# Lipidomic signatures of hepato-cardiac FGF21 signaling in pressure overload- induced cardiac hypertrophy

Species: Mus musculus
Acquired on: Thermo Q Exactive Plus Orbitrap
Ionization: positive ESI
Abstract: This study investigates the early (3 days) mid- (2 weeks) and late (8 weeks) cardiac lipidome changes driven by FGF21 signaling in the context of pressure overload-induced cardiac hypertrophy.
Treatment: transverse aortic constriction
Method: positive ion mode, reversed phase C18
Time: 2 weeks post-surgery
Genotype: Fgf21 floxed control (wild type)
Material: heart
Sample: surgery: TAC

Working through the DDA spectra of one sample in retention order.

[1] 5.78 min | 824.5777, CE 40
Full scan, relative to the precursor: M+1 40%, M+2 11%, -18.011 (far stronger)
MAJOR: m/z 184.0731
MODERATE: m/z 86.0970 [C5H12N+]	124.9999 [C2H6O4P+]
MINOR: m/z 60.0816 [C3H10N+]
Lipid PC 38:5;O (C46H82NO9P, [M+H]+); chains and positions are not fixed. Confidence 0.94.

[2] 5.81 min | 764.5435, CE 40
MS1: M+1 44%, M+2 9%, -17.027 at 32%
MAJOR: m/z 184.0730	575.5023 [C37H67O4+]
MODERATE: m/z 57.0708 [C4H9+]	67.0550 [C5H7+]	81.0705 [C6H9+]	86.0969	95.0859 [C7H11+]	124.9999 [C2H6O4P+]
MINOR: m/z 71.0863 [C5H11+]	109.1014 [C8H13+]
Tentative composition C40H79NO10P+. Likely class: Glycerophospholipids. Confidence 0.80.

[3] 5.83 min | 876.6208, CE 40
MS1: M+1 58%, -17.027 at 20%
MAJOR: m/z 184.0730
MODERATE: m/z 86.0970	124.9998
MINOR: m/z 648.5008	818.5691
No annotation.

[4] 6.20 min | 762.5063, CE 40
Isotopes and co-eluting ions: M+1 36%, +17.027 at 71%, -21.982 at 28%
MAJOR: m/z 184.0729	621.4865 [C39H66NaO4+]
MODERATE: m/z 55.0550 [C4H7+]	67.0550 [C5H7+]	79.0546 [C6H7+]	81.0704 [C6H9+]	86.0967 [C5H12N+]	91.0549 [C7H7+]	95.0857 [C7H11+]	124.9998
Composition C41H74NNaO8P+; not identified further. Likely class: Glycerophospholipids. Another ion of the same compound would help confirm this. Confidence 0.94.

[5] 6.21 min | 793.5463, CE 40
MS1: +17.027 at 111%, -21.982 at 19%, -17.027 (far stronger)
MAJOR: m/z 184.0730
MODERATE: m/z 86.0969 [C5H12N+]	124.9998 [C2H6O4P+]	185.0766	652.5283
MINOR: m/z 60.0815 [C3H10N+]	67.0549 [C5H7+]	81.0705 [C6H9+]	91.0547 [C7H7+]	95.0858 [C7H11+]
Composition C44H78N2O8P+; not identified further. Another ion of the same compound would help confirm this. Confidence 0.94.
